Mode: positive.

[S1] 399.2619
Moderate: [72.081 [C4H10N+]; 143.118 [C7H15N2O+]; 157.134 [C8H17N2O+]; 171.113 [C8H15N2O2+]; 185.129 [C9H17N2O2+]; 211.144 [C11H19N2O2+]]
Major: [70.066 [C4H8N+]; 86.097 [C5H12N+]; 116.071 [C5H10NO2+]; 183.149 [C10H19N2O+]]
Assignment: C19H35N4O5+; most likely C19H34N4O5 as [M+H]+. No structure assigned. Likely class: Polypeptides. (p = 0.95). Retention time: 4.6 min.
Ranked candidates for C19H34N4O5 [M+H]+: CCC(C)C(NC(=O)CN)C(=O)NC(C(=O)N1CCCC1C(=O)O)C(C)CC (in silico): 0.07; CCC(C)C(NC(=O)CN)C(=O)NC(CC(C)C)C(=O)N1CCCC1C(=O)O (in silico): 0.06; something else: 0.87

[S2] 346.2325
Minor: [70.066 [C4H8N+]; 74.060 [C3H8NO+]; 142.123 [C8H16NO+]; 143.118 [C7H15N2O+]; 187.109; 233.150 [C10H21N2O4+]]
Moderate: [101.071 [C4H9N2O+]]
Major: [86.097 [C5H12N+]; 187.144 [C9H19N2O2+]; 215.139 [C10H19N2O3+]]
Assignment: Level 3: related to the [M+H]+ ion of Thr-Ile, CCC(C)C(NC(=O)C(N)C(C)O)C(=O)O, with +C6H11NO (+113.0841 Da). Ion C16H32N3O5+, neutral C16H31N3O5. Treat the relationship as a lead only. Retention time: 4.6 min.

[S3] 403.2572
Minor: [70.066 [C4H8N+]; 72.081 [C4H10N+]; 131.082; 141.066 [C6H9N2O2+]; 159.077]
Moderate: [245.186 [C12H25N2O3+]; 254.150 [C12H20N3O3+]]
Major: [86.097 [C5H12N+]]
Assignment: C18H35N4O6+; most likely C18H34N4O6 as [M+H]+. No structure assigned. Likely class: Polypeptides. (p = 0.99). Retention time: 4.6 min.

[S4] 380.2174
Minor: [142.123 [C8H16NO+]]
Moderate: [70.066 [C4H8N+]; 74.060 [C3H8NO+]; 101.071 [C4H9N2O+]; 120.081 [C8H10N+]; 166.086 [C9H12NO2+]; 215.139 [C10H19N2O3+]; 221.129 [C12H17N2O2+]]
Major: [86.097 [C5H12N+]; 187.144 [C9H19N2O2+]]
Assignment: C19H30N3O5+; most likely C19H29N3O5 as [M+H]+. No structure assigned. Likely class: Polypeptides. (p = 0.97). Retention time: 5.4 min.
Ranked candidates for C19H29N3O5 [M+H]+: Thr-Ile-Phe, CCC(C)C(NC(=O)C(N)C(C)O)C(=O)NC(Cc1ccccc1)C(=O)O: 0.44; Thr-Leu-Phe, CC(C)CC(NC(=O)C(N)C(C)O)C(=O)NC(Cc1ccccc1)C(=O)O: 0.07; something else: 0.49

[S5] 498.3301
Moderate: [72.081 [C4H10N+]; 86.097 [C5H12N+]; 127.087 [C6H11N2O+]; 197.129 [C10H17N2O2+]; 254.150 [C12H20N3O3+]; 286.176 [C13H24N3O4+]; 339.239 [C17H31N4O3+]]
Major: [70.066 [C4H8N+]; 155.082 [C7H11N2O2+]; 169.134 [C9H17N2O+]]
Assignment: C24H44N5O6+; most likely C24H43N5O6 as [M+H]+. No structure assigned. Likely class: Polypeptides. (p = 0.98). Retention time: 5.7 min.

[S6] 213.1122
Minor: [185.071; 213.112 [precursor]]
Moderate: [135.080 [C9H11O+ (C2H6O3 lost)]; 195.102 [C11H15O3+ (H2O lost)]]
Major: [107.049 [C7H7O+]; 163.076 [C10H11O2+ (CH6O2 lost)]; 167.070 [C9H11O3+ (C2H6O lost)]]
Assignment: The ion is C11H17O4+. Likely class: Phenols. (p = 1.00). Retention time: 5.8 min.

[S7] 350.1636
Minor: [70.066 [C4H8N+]; 86.097 [C5H12N+]; 116.071 [C5H10NO2+]]
Moderate: [224.111 [C12H18NOS+]; 270.116 [C13H20NO3S+ (C2H8O3 lost)]; 332.153 [C15H26NO5S+ (H2O lost)]]
Major: [242.121 [C12H20NO2S+]; 288.127 [C13H22NO4S+ (C2H6O2 lost)]]
Assignment: C15H28NO6S+; most likely C15H27NO6S as [M+H]+. No structure assigned. (p = 0.72). Retention time: 5.9 min.

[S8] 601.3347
Minor: [72.081 [C4H10N+]; 203.140 [C9H19N2O3+]]
Moderate: [120.081 [C8H10N+]; 155.082 [C7H11N2O2+]]
Major: [70.065 [C4H8N+]; 86.097 [C5H12N+]; 127.087 [C6H11N2O+]; 183.149 [C10H19N2O+]; 211.144 [C11H19N2O2+]; 300.192 [C14H26N3O4+]]
Assignment: The ion is C30H45N6O7+. Likely class: Polypeptides. (p = 0.99). Retention time: 6.0 min.

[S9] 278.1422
Moderate: [69.070 [C5H9+]; 81.070 [C6H9+]; 93.070 [C7H9+]; 97.101 [C7H13+]; 214.126 [C11H20NOS+ (CH2O2 + H2O lost)]; 232.137 [C11H22NO2S+ (CH2O2 lost)]]
Major: [121.101 [C9H13+]; 139.112 [C9H15O+]; 215.110 [C11H19O2S+ (CH5NO2 lost)]; 261.116 [C12H21O4S+ (NH3 lost)]]
Assignment: C12H24NO4S+; most likely C12H23NO4S as [M+H]+. No structure assigned. (p = 0.98). Retention time: 6.0 min.
Ranked candidates for C12H23NO4S [M+H]+: NC(CSCCCCCCCCC(=O)O)C(=O)O (in silico): 0.15; something else: 0.85

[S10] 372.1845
Minor: [81.070 [C6H9+]; 354.173 [C18H28NO4S+ (H2O lost)]]
Moderate: [122.027 [C3H8NO2S+]; 145.101 [C11H13+]; 157.101 [C12H13+]; 187.148 [C14H19+]; 205.159 [C14H21O+]; 251.165 [C15H23O3+]]
Major: [159.117 [C12H15+]; 233.154 [C15H21O2+]]
Assignment: The ion is C18H30NO5S+. (p = 1.00). Retention time: 6.2 min.

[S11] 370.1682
Moderate: [70.066 [C4H8N+]; 81.070 [C6H9+]; 122.027 [C3H8NO2S+]; 157.101 [C12H13+]; 195.117 [C15H15+]; 203.143 [C14H19O+]; 213.128 [C15H17O+]; 249.149 [C15H21O3+]]
Major: [185.133 [C14H17+]; 231.138 [C15H19O2+]]
Assignment: C18H28NO5S+; most likely C18H27NO5S as [M+H]+. No structure assigned. (p = 0.96). Retention time: 6.4 min.

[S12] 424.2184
Moderate: [70.066; 107.086 [C8H11+]; 144.081; 163.112 [C11H15O+]; 167.107 [C10H15O2+]; 181.122 [C11H17O2+]; 191.107 [C12H15O2+]; 209.118 [C12H17O3+]]
Major: [169.086 [C9H13O3+]; 227.128 [C12H19O4+]]
Assignment: C18H34NO10+; most likely C18H30O10 as [M+NH4]+. No structure assigned. (p = 0.97). Retention time: 6.4 min.

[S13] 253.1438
Moderate: [175.112 [C12H15O+ (C2H6O3 lost)]]
Major: [81.070 [C6H9+]; 93.070 [C7H9+]; 121.065 [C8H9O+]; 147.117 [C11H15+]; 189.128 [C13H17O+ (CH2O2 + H2O lost)]; 199.112 [C14H15O+ (3 H2O lost)]; 217.123 [C14H17O2+ (2 H2O lost)]; 235.133 [C14H19O3+ (H2O lost)]; 253.143 [precursor]]
Assignment: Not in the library, but it fragments like Burrodin (C=C1C(=O)OC2CC(C)C3C(O)CC(=O)C3(C)CC12) offset by -12.0000 = -C. That gives C14H20O4 ([M+H]+). The scaffold is a hypothesis. Retention time: 7.2 min.

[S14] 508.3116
Moderate: [67.055 [C5H7+]; 81.070 [C6H9+]; 107.086 [C8H11+]; 133.102 [C10H13+]; 149.133 [C11H17+]; 159.117 [C12H15+]; 293.213]
Major: [195.138 [C12H19O2+]; 213.149 [C12H21O3+]; 275.201 [C18H27O2+]]
Assignment: C24H46NO10+; most likely C24H42O10 as [M+NH4]+. No structure assigned. Likely class: Fatty Acyls. (p = 0.96). Retention time: 7.9 min.

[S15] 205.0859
Minor: [115.054 [C9H7+ (C3H6O3 lost)]; 155.061; 158.977; 181.993; 188.071; 190.063]
Moderate: [205.086 [precursor]]
Major: [117.070 [C9H9+ (C3H4O3 lost)]; 145.065 [C10H9O+ (C2H4O2 lost)]; 173.060 [C11H9O2+ (CH4O lost)]]
Assignment: The ion is C12H13O3+. Likely class: Naphthalenes. (p = 1.00). Retention time: 8.1 min.

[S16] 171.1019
Moderate: [67.055 [C5H7+]; 83.086 [C6H11+ (C3H4O3 lost)]; 91.054 [C7H7+ (C2H8O3 lost)]]
Major: [79.055 [C6H7+ (C3H8O3 lost)]; 93.070 [C7H9+ (C2H6O3 lost)]; 95.049 [C6H7O+ (C3H8O2 lost)]; 97.065 [C6H9O+ (C3H6O2 lost)]; 111.081 [C7H11O+ (C2H4O2 lost)]; 121.065 [C8H9O+ (CH6O2 lost)]; 139.076 [C8H11O2+ (CH4O lost)]]
Assignment: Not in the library, but it fragments like Methyl jasmonate (CCC=CCC1C(=O)CCC1CC(=O)OC) offset by -54.0470 = -C4H6. Ion C9H15O3+, neutral C9H14O3. The scaffold is a hypothesis. Retention time: 8.2 min.

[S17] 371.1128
Minor: [131.049 [C9H7O+]; 180.078; 207.065 [C11H11O4+]]
Moderate: [132.057 [C9H8O+•]; 160.052 [C10H8O2+•]; 167.070 [C9H11O3+]; 187.039 [C11H7O3+]; 191.070 [C11H11O3+]; 341.101]
Major: [192.078 [C11H12O3+•]]
Assignment: C20H19O7+; most likely C20H18O7 as [M+H]+. No structure assigned. (p = 0.93). Retention time: 8.2 min.
Ranked candidates for C20H18O7 [M+H]+: COc1cc(C2Oc3c(ccc4c3C=CC4=O)OC2CO)cc(OC)c1O (in silico): 0.07; COc1cc(C2Oc3ccc4c(c3OC2CO)C(=O)C=C4)cc(OC)c1O (in silico): 0.03; something else: 0.90

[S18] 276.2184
Moderate: [107.086 [C8H11+]; 163.148 [C12H19+]; 177.164 [C13H21+ (CH9NO4 lost)]; 187.148 [C14H19+ (H11NO4 lost)]; 241.180 [C14H25O3+ (H2O + NH3 lost)]]
Major: [71.086 [C5H11+]; 99.081 [C6H11O+]; 139.112 [C9H15O+]; 205.159 [C14H21O+ (H9NO3 lost)]; 223.170 [C14H23O2+ (2 H2O + NH3 lost)]]
Assignment: Ion formula probably C14H30NO4+. (p = 0.78). Retention time: 8.3 min.

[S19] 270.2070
Minor: [67.055 [C5H7+]; 74.060 [C3H8NO+]; 102.055 [C4H8NO2+]; 151.149 [C11H19+]; 270.209 [precursor]]
Moderate: [69.070 [C5H9+]; 81.070 [C6H9+]; 109.101 [C8H13+]; 120.065 [C4H10NO3+]]
Major: [95.086 [C7H11+]]
Assignment: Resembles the [M+H]+ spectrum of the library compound (CC(C)=CCCC(C)=CCNC(C(=O)O)C(C)O, m/z 256.1907); the precursor differs by +CH2. So [M+H]+ of C15H27NO3. The scaffold is a hypothesis. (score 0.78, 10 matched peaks). Retention time: 8.5 min.

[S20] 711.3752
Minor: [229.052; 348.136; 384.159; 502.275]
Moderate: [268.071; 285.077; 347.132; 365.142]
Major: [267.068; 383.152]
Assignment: No confident match or formula. Retention time: 8.7 min.

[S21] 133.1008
Minor: [67.055 [C5H7+ (C5H6 lost)]; 79.055 [C6H7+ (C4H6 lost)]; 131.086]
Major: [91.054 [C7H7+ (C3H6 lost)]; 105.070 [C8H9+ (C2H4 lost)]; 133.101 [precursor]]
Assignment: The ion is C10H13+. (p = 1.00). Retention time: 8.8 min.

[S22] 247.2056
Moderate: [67.055 [C5H7+]; 93.070 [C7H9+]; 95.086 [C7H11+]; 107.086 [C8H11+]; 109.101 [C8H13+]; 121.101 [C9H13+]; 135.117 [C10H15+]; 229.195 [C17H25+ (H2O lost)]]
Major: [81.070 [C6H9+]; 247.206 [precursor]]
Assignment: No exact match. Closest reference: FA 18:3 ([M+H-H2O]+ 261.2213), shifted by -14.0157 (-CH2). Ion formula C17H27O+. The scaffold is a hypothesis. Retention time: 8.8 min.

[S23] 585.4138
Moderate: [67.055 [C5H7+]; 81.070 [C6H9+]; 93.070 [C7H9+]; 95.086 [C7H11+]; 105.070 [C8H9+]; 107.085 [C8H11+]; 121.101 [C9H13+]; 133.101 [C10H13+]]
Major: [119.086 [C9H11+]; 275.201]
Assignment: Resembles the [M+H-H2O]+ spectrum of alisol A 24-acetate (CC(=O)OC(C(O)CC(C)C1=C2CC(O)C3C4(C)CCC(=O)C(C)(C)C4CCC3(C)C2(C)CC1)C(C)(C)O, m/z 515.3731); the precursor differs by +C4H6O. Ion formula C36H57O6+. Treat the relationship as a lead only. Retention time: 8.9 min.

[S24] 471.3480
Moderate: [81.070 [C6H9+]; 95.086 [C7H11+]; 131.086 [C10H11+]; 143.086 [C11H11+]; 145.101 [C11H13+]; 187.148 [C14H19+]; 211.148 [C16H19+]]
Major: [435.327 [C30H43O2+ (2 H2O lost)]; 453.338 [C30H45O3+ (H2O lost)]; 471.347 [precursor]]
Assignment: The ion is C30H47O4+. (p = 0.99). Retention time: 9.2 min.

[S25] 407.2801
Moderate: [93.070 [C7H9+]]
Major: [67.055 [C5H7+]; 81.070 [C6H9+]; 95.086 [C7H11+]; 105.070 [C8H9+]; 119.086 [C9H11+]; 131.086 [C10H11+]; 251.164 [C15H23O3+]; 371.258 [C24H35O3+ (2 H2O lost)]; 389.269 [C24H37O4+ (H2O lost)]]
Assignment: The ion is C24H39O5+. Likely class: Steroids and steroid derivatives. (p = 1.00). Retention time: 9.2 min.

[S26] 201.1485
Moderate: [69.070 [C5H9+]; 71.050 [C4H7O+]; 85.065 [C5H9O+]; 105.070 [C8H9+ (C3H12O3 lost)]; 123.117 [C9H15+ (C2H6O3 lost)]; 147.117 [C11H15+ (3 H2O lost)]; 165.128 [C11H17O+ (2 H2O lost)]]
Major: [67.055 [C5H7+]; 81.070 [C6H9+]; 95.086 [C7H11+]]
Assignment: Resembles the [M+H]+ spectrum of 3-Hydroxydecanoic acid (CCCCCCCC(O)CC(=O)O, m/z 189.1485); the precursor differs by +C. Formula C11H20O3, [M+H]+. The link is tentative. Retention time: 9.6 min.

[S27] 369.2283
Minor: [135.117 [C10H15+]; 161.097 [C11H13O+]]
Moderate: [111.044 [C6H7O2+]; 203.180 [C15H23+]; 231.175 [C16H23O+]; 249.185 [C16H25O2+]; 295.191 [C17H27O4+ (C3H6O2 lost)]; 351.217 [C20H31O5+ (H2O lost)]]
Major: [137.060 [C8H9O2+]; 277.180 [C17H25O3+ (C3H8O3 lost)]]
Assignment: The ion is C20H33O6+. (p = 0.92). Retention time: 9.6 min.

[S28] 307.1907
Major: [81.070 [C6H9+]; 95.086 [C7H11+]; 107.086 [C8H11+]; 119.086 [C9H11+]; 121.101 [C9H13+]; 133.101 [C10H13+]; 263.201; 275.201; 279.195; 307.191 [precursor]]
Assignment: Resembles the [M+H-H2O]+ spectrum of FA 18:3;O2 (m/z 293.2111); the precursor differs by +O -H2. Ion formula C18H27O4+. Suggests CH2 oxidized to a carbonyl. Treat the relationship as a lead only. Retention time: 10.3 min.

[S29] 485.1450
Minor: [187.076 [C12H11O2+]; 187.112 [C13H15O+]]
Moderate: [107.049 [C7H7O+]; 159.081 [C11H11O+]; 169.101 [C13H13+]]
Major: [161.060 [C10H9O2+]; 197.096 [C14H13O+]; 215.107 [C14H15O2+]; 225.091 [C15H13O2+]; 243.102 [C15H15O3+]]
Assignment: The ion is C25H25O10+. Likely class: Carboxylic acids and derivatives. (p = 0.97). Retention time: 10.5 min.

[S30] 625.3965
Minor: [81.070; 111.044; 147.117 [C11H15+]; 203.180 [C15H23+]; 231.175 [C16H23O+]]
Moderate: [249.186 [C16H25O2+]]
Major: [137.060 [C8H9O2+]; 277.180 [C17H25O3+]; 295.191 [C17H27O4+]]
Assignment: The ion is C34H57O10+. (p = 0.98). Retention time: 10.5 min.

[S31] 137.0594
Minor: [67.055 [C5H7+ (C3H2O2 lost)]; 109.101]
Moderate: [55.018 [C3H3O+ (C5H6O lost)]; 79.054 [C6H7+ (C2H2O2 lost)]; 95.086; 109.065 [C7H9O+ (CO lost)]]
Major: [81.070 [C6H9+ (C2O2 lost)]; 137.060 [precursor]]
Assignment: The ion is C8H9O2+. (p = 1.00). Retention time: 10.6 min.

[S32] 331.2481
Moderate: [165.128 [C11H17O+]]
Major: [81.070 [C6H9+]; 85.101 [C6H13+]; 93.070 [C7H9+]; 95.086 [C7H11+]; 113.096 [C7H13O+]; 121.101 [C9H13+]; 139.112 [C9H15O+]; 277.217 [C18H29O2+ (3 H2O lost)]; 295.227 [C18H31O3+ (2 H2O lost)]]
Assignment: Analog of FA 18:1;O2; mass difference +15.9949, +O. So [M+H]+ of C18H34O5. Treat the relationship as a lead only. Retention time: 10.7 min.

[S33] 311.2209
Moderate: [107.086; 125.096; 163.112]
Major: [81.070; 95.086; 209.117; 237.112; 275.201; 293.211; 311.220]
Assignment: No confident match or formula. Retention time: 10.8 min.

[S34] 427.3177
Minor: [81.070 [C6H9+]; 95.086 [C7H11+]; 101.071 [C4H9N2O+]; 102.055 [C4H8NO2+]; 263.238 [C18H31O+]]
Moderate: [83.061 [C4H7N2+]; 84.045 [C4H6NO+]]
Major: [129.066 [C5H9N2O2+]; 130.050 [C5H8NO3+]; 147.077 [C5H11N2O3+]]
Assignment: C23H43N2O5+; most likely C23H42N2O5 as [M+H]+. No structure assigned. Likely class: Carboxylic acids and derivatives. (p = 0.95). Retention time: 11.1 min.

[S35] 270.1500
Minor: [103.054 [C8H7+]; 122.097 [C8H12N+]; 131.049 [C9H7O+]; 134.096 [C9H12N+]; 146.097 [C10H12N+]]
Moderate: [121.089 [C8H11N+•]]
Major: [224.144 [C16H18N+ (CH2O2 lost)]; 270.149 [precursor]]
Assignment: C17H20NO2+; most likely C17H19NO2 as [M+H]+. No structure assigned. Likely class: Carboxylic acids and derivatives. (p = 1.00). Retention time: 11.3 min.
Ranked candidates for C17H19NO2 [M+H]+: Cc1cc(C)cc(NC(Cc2ccccc2)C(=O)O)c1 (in silico): 0.12; 2-(3,4-dimethylanilino)-3-phenylpropanoic acid, Cc1ccc(NC(Cc2ccccc2)C(=O)O)cc1C: 0.03; 2-(2,6-dimethylanilino)-3-phenylpropanoic acid, Cc1cccc(C)c1NC(Cc1ccccc1)C(=O)O: 0.03; something else: 0.82

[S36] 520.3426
Minor: [60.081 [C3H10N+]; 125.000 [C2H6O4P+]; 520.340 [precursor]]
Moderate: [86.097 [C5H12N+]]
Major: [104.107 [C5H14NO+]; 184.074 [C5H15NO4P+]]
Assignment: The ion is C26H51NO7P+. Likely class: Glycerophospholipids. (p = 1.00). Retention time: 11.4 min.

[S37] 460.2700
Minor: [69.034; 107.086 [C8H11+]; 281.139 [C15H21O5+]]
Moderate: [133.065 [C9H9O+]; 135.081 [C9H11O+]]
Major: [119.086 [C9H11+]]
Assignment: Level 4: C26H38NO6+. Retention time: 11.5 min.

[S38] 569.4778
Moderate: [83.086 [C6H11+]; 97.101 [C7H13+]; 135.117 [C10H15+]; 137.133 [C10H17+]]
Major: [67.055 [C5H7+]; 81.070 [C6H9+]; 95.086 [C7H11+]; 109.101 [C8H13+]; 123.117 [C9H15+]; 279.232 [C18H31O2+]]
Assignment: Ion formula probably C34H65O6+. (p = 0.69). Retention time: 11.7 min.

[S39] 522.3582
Minor: [60.081 [C3H10N+]; 125.000 [C2H6O4P+]; 339.289; 522.355 [precursor]]
Moderate: [86.097 [C5H12N+]]
Major: [104.107 [C5H14NO+]; 184.074 [C5H15NO4P+]]
Assignment: The ion is C26H53NO7P+. Likely class: Glycerophospholipids. (p = 1.00). Retention time: 11.8 min.

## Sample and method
Source given for the study: 818|Bacteroides thetaiotaomicron
Acquired on: Q Exactive
Treatment: Lettuce extract
Method: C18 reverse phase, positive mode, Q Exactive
Medium: PSB
Time: 72 h
Extract: C18 SPE, methanol-water (1:1)
Title: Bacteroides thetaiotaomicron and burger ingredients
